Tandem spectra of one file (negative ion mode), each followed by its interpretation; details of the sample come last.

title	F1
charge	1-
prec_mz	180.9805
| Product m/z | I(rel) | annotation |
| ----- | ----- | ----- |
| 80.964 | 10000 | HO3S- |
| 99.008 | 9766 | C4H3O3- |
| 180.980 | 1343 | C4H5O6S- (precursor) |
| 137.023 | 781 |  |
Interpretation: Composition C4H5O6S-; not identified further. Eluted at 523 s. Collision energy 30.

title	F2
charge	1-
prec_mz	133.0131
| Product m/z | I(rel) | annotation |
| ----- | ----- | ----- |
| 115.003 | 10000 | C4H3O4- |
| 71.013 | 6138 | C3H3O2- |
| 133.013 | 3359 | C4H5O5- (precursor) |
| 72.992 | 1526 | C2HO3- |
| 89.023 | 358 |  |
Interpretation: Composition C4H5O5-; not identified further. Likely class: Hydroxy acids and derivatives. Eluted at 522 s. Collision energy 30.

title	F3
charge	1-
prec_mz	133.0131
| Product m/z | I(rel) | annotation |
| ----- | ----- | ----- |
| 115.003 | 10000 | C4H3O4- |
| 71.013 | 5718 | C3H3O2- |
| 133.013 | 3245 | C4H5O5- (precursor) |
| 72.992 | 1287 | C2HO3- |
| 89.023 | 941 | C3H5O3- |
Interpretation: Composition C4H5O5-; not identified further. Eluted at 526 s. Collision energy 30.

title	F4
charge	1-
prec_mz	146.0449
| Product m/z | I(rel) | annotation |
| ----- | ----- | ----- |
| 102.055 | 10000 | C4H8NO2- |
| 128.034 | 4702 | C5H6NO3- |
| 146.045 | 2515 | C5H8NO4- (precursor) |
Interpretation: Likely formula C5H9NO4 ([M-H]-, ion C5H8NO4-). Eluted at 530 s. Collision energy 30.
Possible structures for C5H9NO4 [M-H]- (probability): glutamic acid, NC(CCC(=O)O)C(=O)O 0.21; threo-beta-Methylaspartic acid, CC(C(=O)O)C(N)C(=O)O 0.06; none of these 0.73

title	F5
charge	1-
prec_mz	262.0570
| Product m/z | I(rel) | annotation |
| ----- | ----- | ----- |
| 96.044 | 10000 | C5H6NO- |
| 85.028 | 4644 | C4H5O2- |
| 142.014 | 2230 | C5H4NO4- |
| 158.045 | 2122 | C6H8NO4- |
| 129.018 | 1322 | C5H5O4- |
| 202.035 | 833 |  |
| 128.034 | 720 | C5H6NO3- |
| 97.028 | 617 | C5H5O2- |
| 87.044 | 577 | C4H7O2- |
| 141.018 | 564 | C6H5O4- |
| 115.039 | 435 | C5H7O3- |
| 112.039 | 428 | C5H6NO2- |
| 99.008 | 406 | C4H3O3- |
| 140.034 | 399 |  |
| 172.024 | 367 |  |
| 159.029 | 364 |  |
| 262.056 | 301 | C9H12NO8- (precursor) |
Interpretation: Likely formula C9H13NO8 ([M-H]-, ion C9H12NO8-). Eluted at 526 s. Collision energy 30.
Possible structures for C9H13NO8 [M-H]- (probability): Ascorbalamic acid, O=C(O)C1CC(O)(C2(O)OCC(O)C2O)C(=O)N1 0.27; O=C1NC(=O)C(C2OC(CO)C(O)C(O)C2O)O1 0.05; none of these 0.68

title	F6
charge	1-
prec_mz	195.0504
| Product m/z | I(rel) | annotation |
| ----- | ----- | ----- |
| 195.050 | 10000 | C6H11O7- (precursor) |
| 75.007 | 4651 | C2H3O3- |
| 129.018 | 1797 | C5H5O4- |
| 177.040 | 1560 | C6H9O6- |
| 59.013 | 804 | C2H3O2- |
| 87.008 | 634 | C3H3O3- |
| 71.013 | 563 | C3H3O2- |
| 99.008 | 510 | C4H3O3- |
| 89.023 | 427 | C3H5O3- |
| 85.028 | 282 | C4H5O2- |
| 159.029 | 265 | C6H7O5- |
| 141.018 | 140 |  |
Interpretation: Level 3: C6H12O7 | [M-H]- | Gluconic acid or isomer | O=C(O)C(O)C(O)C(O)C(O)CO. Belongs to Organooxygen compounds. Eluted at 521 s. Collision energy 30.

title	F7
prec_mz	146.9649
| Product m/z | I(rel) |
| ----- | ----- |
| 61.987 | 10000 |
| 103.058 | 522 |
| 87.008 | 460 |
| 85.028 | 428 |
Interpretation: Unknown. Eluted at 530 s. Collision energy 30.

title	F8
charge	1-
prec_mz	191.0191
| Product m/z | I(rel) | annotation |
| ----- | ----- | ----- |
| 111.008 | 10000 | C5H3O3- |
| 87.008 | 4016 | C3H3O3- |
| 85.028 | 2249 | C4H5O2- |
| 191.019 | 2009 | C6H7O7- (precursor) |
| 59.013 | 1609 |  |
| 129.018 | 948 | C5H5O4- |
| 57.033 | 682 | C3H5O- |
| 147.029 | 467 | C5H7O5- |
| 72.992 | 374 |  |
| 173.008 | 339 | C6H5O6- |
Interpretation: [M-H]- of Citric acid (C6H8O7); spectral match. O=C(O)CC(O)(CC(=O)O)C(=O)O. Eluted at 527 s. Collision energy 30.

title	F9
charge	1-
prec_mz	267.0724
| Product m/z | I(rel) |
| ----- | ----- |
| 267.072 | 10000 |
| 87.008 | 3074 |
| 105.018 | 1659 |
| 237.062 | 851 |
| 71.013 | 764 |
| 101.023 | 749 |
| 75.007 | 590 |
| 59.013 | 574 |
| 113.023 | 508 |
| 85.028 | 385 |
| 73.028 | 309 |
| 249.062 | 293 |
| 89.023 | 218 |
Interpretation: No annotation. Eluted at 528 s. Collision energy 30.

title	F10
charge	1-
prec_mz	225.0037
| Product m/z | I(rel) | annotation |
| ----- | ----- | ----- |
| 137.023 | 10000 | C7H5O3- |
| 179.055 | 6572 |  |
| 153.018 | 2920 | C7H5O4- |
| 181.014 | 2137 | C8H5O5- |
| 161.045 | 1025 |  |
| 225.003 | 877 | C9H5O7- (precursor) |
| 87.008 | 477 |  |
Interpretation: Likely formula C9H6O7 ([M-H]-, ion C9H5O7-). Eluted at 526 s. Collision energy 30.
Possible structures for C9H6O7 [M-H]- (probability): O=C(O)c1cc(O)c(O)c(=O)cc1C(=O)O (in silico) 0.09; 2,4-dihydroxy-5-oxalobenzoic acid, O=C(O)C(=O)c1cc(C(=O)O)c(O)cc1O 0.05; 5-hydroxybenzene-1,2,3-tricarboxylic acid, O=C(O)c1cc(O)cc(C(=O)O)c1C(=O)O 0.03; none of these 0.83

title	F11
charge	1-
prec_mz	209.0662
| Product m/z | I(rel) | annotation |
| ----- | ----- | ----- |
| 209.066 | 10000 | C7H13O7- (precursor) |
| 85.028 | 6304 | C4H5O2- |
| 129.018 | 4575 | C5H5O4- |
| 87.007 | 2275 | C3H3O3- |
| 72.992 | 1906 | C2HO3- |
| 57.033 | 1606 | C3H5O- |
| 59.013 | 1555 | C2H3O2- |
| 159.029 | 980 | C6H7O5- |
| 71.013 | 897 | C3H3O2- |
| 111.007 | 770 | C5H3O3- |
| 141.018 | 396 | C6H5O4- |
| 83.013 | 369 | C4H3O2- |
| 89.023 | 365 | C3H5O3- |
| 99.008 | 364 | C4H3O3- |
| 101.023 | 356 | C4H5O3- |
| 84.020 | 335 |  |
| 91.002 | 285 | C2H3O4- |
| 61.987 | 237 |  |
| 97.028 | 233 |  |
| 191.056 | 204 |  |
| 55.018 | 194 |  |
| 150.031 | 194 |  |
| 73.028 | 192 |  |
Interpretation: Composition C7H13O7-; not identified further. Eluted at 528 s. Collision energy 30.

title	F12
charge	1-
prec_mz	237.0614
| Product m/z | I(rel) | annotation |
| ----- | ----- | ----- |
| 87.007 | 10000 | C3H3O3- |
| 129.018 | 2191 | C5H5O4- |
| 237.062 | 423 | C8H13O8- (precursor) |
Interpretation: Composition C8H13O8-; not identified further. Eluted at 527 s. Collision energy 30.

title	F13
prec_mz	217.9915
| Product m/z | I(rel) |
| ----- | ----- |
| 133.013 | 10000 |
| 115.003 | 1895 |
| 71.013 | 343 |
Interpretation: Unknown. Eluted at 531 s. Collision energy 30.

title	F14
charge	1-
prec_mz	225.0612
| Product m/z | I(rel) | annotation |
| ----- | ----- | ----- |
| 179.056 | 10000 | C6H11O6- |
| 137.024 | 4858 |  |
| 181.012 | 1772 |  |
| 153.018 | 1636 | C7H5O4- |
| 161.045 | 1177 | C6H9O5- |
| 225.062 | 340 | C7H13O8- (precursor) |
Interpretation: Composition C7H13O8-; not identified further. Likely class: Organooxygen compounds. Eluted at 525 s. Collision energy 30.

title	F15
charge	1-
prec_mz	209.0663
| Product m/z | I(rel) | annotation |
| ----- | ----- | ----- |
| 209.066 | 10000 | C7H13O7- (precursor) |
| 85.028 | 4973 | C4H5O2- |
| 129.018 | 3906 | C5H5O4- |
| 87.008 | 2234 | C3H3O3- |
| 72.992 | 2073 | C2HO3- |
| 57.033 | 1163 | C3H5O- |
| 59.013 | 1133 | C2H3O2- |
| 159.029 | 803 | C6H7O5- |
| 111.008 | 578 | C5H3O3- |
| 194.022 | 531 |  |
| 71.013 | 498 | C3H3O2- |
| 150.032 | 427 |  |
| 91.002 | 411 | C2H3O4- |
| 99.008 | 389 | C4H3O3- |
| 141.018 | 351 | C6H5O4- |
| 191.056 | 308 | C7H11O6- |
| 89.023 | 222 | C3H5O3- |
Interpretation: Likely formula C7H14O7 ([M-H]-, ion C7H13O7-). Eluted at 525 s. Collision energy 30.
Possible structures for C7H14O7 [M-H]- (probability): 2,4,5,6-tetrahydroxy-3-methoxyhexanoic acid, COC(C(O)C(=O)O)C(O)C(O)CO (in silico) 0.12; COC(CO)C(O)C(O)C(O)C(=O)O (in silico) 0.03; none of these 0.85

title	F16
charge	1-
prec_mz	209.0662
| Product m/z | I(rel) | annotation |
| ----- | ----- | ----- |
| 209.066 | 10000 | C7H13O7- (precursor) |
| 85.028 | 5962 | C4H5O2- |
| 129.018 | 4460 | C5H5O4- |
| 87.008 | 2581 | C3H3O3- |
| 150.031 | 1716 |  |
| 57.033 | 1647 | C3H5O- |
| 72.992 | 1558 | C2HO3- |
| 194.022 | 1516 |  |
| 59.013 | 1401 | C2H3O2- |
| 159.029 | 945 | C6H7O5- |
| 111.008 | 632 | C5H3O3- |
| 71.013 | 632 | C3H3O2- |
| 141.018 | 453 | C6H5O4- |
| 191.055 | 443 | C7H11O6- |
| 99.008 | 409 | C4H3O3- |
| 75.007 | 354 | C2H3O3- |
| 89.023 | 297 | C3H5O3- |
| 165.040 | 295 | C5H9O6- |
| 83.013 | 273 | C4H3O2- |
| 165.055 | 266 |  |
| 101.023 | 265 | C4H5O3- |
| 97.028 | 258 | C5H5O2- |
| 84.020 | 249 |  |
| 91.002 | 223 |  |
| 131.034 | 220 |  |
| 55.018 | 194 |  |
| 73.028 | 192 |  |
| 153.019 | 186 |  |
Interpretation: Likely formula C7H14O7 ([M-H]-, ion C7H13O7-). Eluted at 522 s. Collision energy 30.
Possible structures for C7H14O7 [M-H]- (probability): 2,4,5,6-tetrahydroxy-3-methoxyhexanoic acid, COC(C(O)C(=O)O)C(O)C(O)CO (in silico) 0.12; COC(CO)C(O)C(O)C(O)C(=O)O (in silico) 0.03; none of these 0.85

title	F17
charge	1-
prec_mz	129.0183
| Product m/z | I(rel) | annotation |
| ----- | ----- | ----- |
| 85.028 | 10000 | C4H5O2- |
| 67.018 | 1757 | C4H3O- |
| 101.023 | 1724 | C4H5O3- |
| 57.033 | 1654 | C3H5O- |
| 83.032 | 1061 |  |
| 57.028 | 784 |  |
| 56.970 | 774 |  |
Interpretation: Composition C5H5O4-; not identified further. Eluted at 520 s. Collision energy 30.

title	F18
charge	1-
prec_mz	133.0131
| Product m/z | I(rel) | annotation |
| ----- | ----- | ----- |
| 115.003 | 10000 | C4H3O4- |
| 71.013 | 6294 | C3H3O2- |
| 133.013 | 3184 | C4H5O5- (precursor) |
| 72.992 | 1085 | C2HO3- |
| 89.023 | 757 | C3H5O3- |
Interpretation: Composition C4H5O5-; not identified further. Eluted at 529 s. Collision energy 30.

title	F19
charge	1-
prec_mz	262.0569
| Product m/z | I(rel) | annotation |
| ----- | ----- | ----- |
| 96.044 | 10000 | C5H6NO- |
| 85.028 | 4937 | C4H5O2- |
| 142.014 | 2266 | C5H4NO4- |
| 158.045 | 2252 | C6H8NO4- |
| 129.018 | 1326 | C5H5O4- |
| 202.035 | 791 | C7H8NO6- |
| 97.028 | 708 | C5H5O2- |
| 128.034 | 640 | C5H6NO3- |
| 87.044 | 605 | C4H7O2- |
| 140.034 | 520 | C6H6NO3- |
| 141.018 | 448 | C6H5O4- |
| 115.039 | 426 | C5H7O3- |
| 159.029 | 412 | C6H7O5- |
| 99.008 | 408 | C4H3O3- |
| 112.039 | 407 | C5H6NO2- |
| 172.024 | 357 |  |
| 262.058 | 322 |  |
Interpretation: Likely formula C9H13NO8 ([M-H]-, ion C9H12NO8-). Eluted at 530 s. Collision energy 30.
Possible structures for C9H13NO8 [M-H]- (probability): Ascorbalamic acid, O=C(O)C1CC(O)(C2(O)OCC(O)C2O)C(=O)N1 0.27; O=C1NC(=O)C(C2OC(CO)C(O)C(O)C2O)O1 0.05; none of these 0.68

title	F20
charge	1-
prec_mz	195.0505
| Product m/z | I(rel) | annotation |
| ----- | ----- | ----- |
| 195.051 | 10000 | C6H11O7- (precursor) |
| 75.007 | 5781 | C2H3O3- |
| 129.018 | 1885 | C5H5O4- |
| 177.040 | 1687 | C6H9O6- |
| 59.012 | 948 | C2H3O2- |
| 71.013 | 900 | C3H3O2- |
| 87.008 | 721 | C3H3O3- |
| 99.008 | 697 | C4H3O3- |
| 89.023 | 573 | C3H5O3- |
| 85.028 | 390 | C4H5O2- |
| 159.029 | 286 | C6H7O5- |
| 57.033 | 224 | C3H5O- |
| 141.018 | 197 |  |
| 72.992 | 194 | C2HO3- |
| 101.023 | 182 |  |
Interpretation: [M-H]- of C6H12O7. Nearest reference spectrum Gluconic acid, O=C(O)C(O)C(O)C(O)C(O)CO; the fit is partial, so an isomer is as likely. Class: Organic oxygen compounds > Organooxygen compounds. Eluted at 528 s. Collision energy 30.

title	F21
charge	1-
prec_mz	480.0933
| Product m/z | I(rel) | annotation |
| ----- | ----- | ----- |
| 306.077 | 10000 |  |
| 128.034 | 4868 | C5H6NO3- |
| 143.045 | 4614 | C5H7N2O3- |
| 254.078 | 2844 |  |
| 160.006 | 2639 | C5H6NO3S- |
| 272.089 | 2488 |  |
| 210.088 | 1479 |  |
| 171.040 | 1456 | C6H7N2O4- |
| 179.046 | 1396 | C8H7N2O3- |
| 248.041 | 1311 | C5H14NO8S- |
| 147.029 | 1188 | C5H7O5- |
| 74.024 | 1177 | C2H4NO2- |
| 177.034 | 1085 |  |
| 125.035 | 1072 | C5H5N2O2- |
| 288.067 | 1022 |  |
| 191.019 | 970 |  |
| 204.051 | 783 |  |
| 129.018 | 756 | C5H5O4- |
| 317.063 | 751 | C8H17N2O9S- |
| 86.024 | 392 |  |
| 132.029 | 385 |  |
| 145.061 | 333 |  |
| 135.011 | 314 |  |
Interpretation: Likely formula C16H23N3O12S ([M-H]-, ion C16H22N3O12S-). Likely class: Carboxylic acids and derivatives. Eluted at 530 s. Collision energy 30.
Possible structures for C16H23N3O12S [M-H]- (probability): NC(CCC(=O)NC(CSC(C(=O)O)C(CC(=O)O)C(=O)O)C(=O)NCC(=O)O)C(=O)O (in silico) 0.15; NC(CCC(=O)O)C(=O)NC(CSC(C(=O)O)C(CC(=O)O)C(=O)O)C(=O)NCC(=O)O 0.05; none of these 0.80

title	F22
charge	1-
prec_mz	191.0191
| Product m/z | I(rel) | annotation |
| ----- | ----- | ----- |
| 111.008 | 10000 | C5H3O3- |
| 87.007 | 4165 | C3H3O3- |
| 85.028 | 2122 | C4H5O2- |
| 191.019 | 2122 | C6H7O7- (precursor) |
| 59.012 | 2042 | C2H3O2- |
| 129.018 | 930 | C5H5O4- |
| 57.033 | 623 | C3H5O- |
| 147.029 | 442 | C5H7O5- |
| 173.009 | 310 |  |
Interpretation: Likely formula C6H8O7 ([M-H]-, ion C6H7O7-). Eluted at 524 s. Collision energy 30.
Possible structures for C6H8O7 [M-H]- (probability): Citric acid, O=C(O)CC(O)(CC(=O)O)C(=O)O 0.44; Isocitric acid, O=C(O)CC(C(=O)O)C(O)C(=O)O 0.08; 2,3,4,5-tetrahydroxy-6-oxohex-2-enoic acid, O=CC(O)C(O)C(O)=C(O)C(=O)O 0.07; none of these 0.41

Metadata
Organism or sample type: Arabidopsis thaliana
Acquired on: Thermo Q Exactive HF hybrid Orbitrap
Sample: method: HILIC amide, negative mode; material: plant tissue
Study: Arabidopsis Nit1 knockout metabolomics
Repository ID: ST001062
